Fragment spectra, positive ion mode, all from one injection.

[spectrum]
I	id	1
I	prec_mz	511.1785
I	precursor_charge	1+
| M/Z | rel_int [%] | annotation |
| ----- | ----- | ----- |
| 511.1778 | 100 | C22H32NaO12+ precursor |
| 245.0629 | 18 | C8H14NaO7+ |
| 307.1148 | 10 | C14H20NaO6+ |
| 289.1042 | 7 | C14H18NaO5+ |
| 493.1676 | 4 | C22H30NaO11+ |
| 245.1145 | 3 | C13H18NaO3+ |
| 271.0938 | 2 | C14H16NaO4+ |
| 194.0574 | 1 |  |
| 291.1193 | 1 | C14H20NaO5+ |
| 227.1040 | 1 | C13H16NaO2+ |
Interpretation: C22H32NaO12+; most likely C22H32O12 as [M+Na]+. No structure assigned. (p = 0.99). RT 204 s.

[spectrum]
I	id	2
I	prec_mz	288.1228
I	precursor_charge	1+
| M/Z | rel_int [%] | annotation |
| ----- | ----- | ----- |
| 288.1225 | 100 | C16H18NO4+ precursor |
| 270.1122 | 53 | C16H16NO3+ |
| 163.0724 | 11 |  |
| 246.1121 | 9 | C14H16NO3+ |
| 271.1158 | 5 |  |
| 113.0596 | 4 | C6H9O2+ |
| 193.1222 | 3 |  |
| 252.1017 | 3 | C16H14NO2+ |
| 164.0697 | 3 | C9H10NO2+ |
| 162.0547 | 2 | C9H8NO2+ |
Interpretation: C16H18NO4+; most likely C16H17NO4 as [M+H]+. No structure assigned. (p = 0.92). RT 205 s.
Ranked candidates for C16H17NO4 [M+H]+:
16% CC1(C)CC(=O)C(C=Nc2ccccc2C(=O)O)C(=O)C1
84% none of these

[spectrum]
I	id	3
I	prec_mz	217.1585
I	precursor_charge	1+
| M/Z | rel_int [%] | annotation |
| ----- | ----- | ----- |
| 217.1581 | 100 | C15H21O+ precursor |
| 189.1272 | 35 | C13H17O+ |
| 171.1166 | 31 | C13H15+ |
| 175.1479 | 26 | C13H19+ |
| 147.1167 | 23 | C11H15+ |
| 157.1010 | 23 | C12H13+ |
| 145.1010 | 21 | C11H13+ |
| 159.1166 | 20 | C12H15+ |
| 105.0698 | 20 | C8H9+ |
| 133.1010 | 17 | C10H13+ |
Interpretation: The ion is C15H21O+. (p = 1.00). RT 208 s.

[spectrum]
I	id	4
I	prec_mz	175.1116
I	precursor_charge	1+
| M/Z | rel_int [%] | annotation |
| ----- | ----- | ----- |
| 175.1113 | 100 | C12H15O+ precursor |
| 147.0802 | 96 | C10H11O+ |
| 119.0854 | 18 | C9H11+ |
| 105.0698 | 15 | C8H9+ |
| 157.1010 | 14 | C12H13+ |
| 129.0697 | 14 | C10H9+ |
| 67.0543 | 14 | C5H7+ |
| 91.0541 | 13 | C7H7+ |
| 133.1010 | 12 | C10H13+ |
| 147.1165 | 11 | C11H15+ |
Interpretation: The ion is C12H15O+. (p = 0.99). RT 211 s.

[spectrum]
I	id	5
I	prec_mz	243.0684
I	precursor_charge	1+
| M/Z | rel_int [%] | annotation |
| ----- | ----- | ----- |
| 167.0522 | 100 | C9H11OS+ |
| 225.0576 | 51 | C11H13O3S+ |
| 199.0785 | 21 | C10H15O2S+ |
| 193.0315 | 19 | C10H9O2S+ |
| 168.0556 | 5 |  |
| 197.9772 | 3 |  |
| 226.0607 | 3 |  |
| 243.0656 | 3 | C11H15O4S+ precursor |
Interpretation: C11H15O4S+; most likely C11H14O4S as [M+H]+. No structure assigned. (p = 0.99). RT 212 s.
Ranked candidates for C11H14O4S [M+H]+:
44% COC(=CC(=O)O)C1=C(C)SC(C)CC1=O
18% COC(=CC(=O)O)C1=C(C)SC(=O)CC1C
3% 3,4-diethyl-5-methoxycarbonylthiophene-2-carboxylic acid, CCc1c(C(=O)O)sc(C(=O)OC)c1CC
35% none of these

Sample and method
Sample origin: Alternaria
MS platform: Q Exactive
Preparation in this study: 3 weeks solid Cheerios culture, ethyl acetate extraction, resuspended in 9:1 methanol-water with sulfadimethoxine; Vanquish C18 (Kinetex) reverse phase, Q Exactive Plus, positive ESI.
Time: 3 weeks
Method: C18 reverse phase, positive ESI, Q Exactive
Extract: ethyl acetate
Material: fungal culture extract
Title: Chemical and Genetic Fungal Diversity
Keywords: LCMS, ALTERNARIA
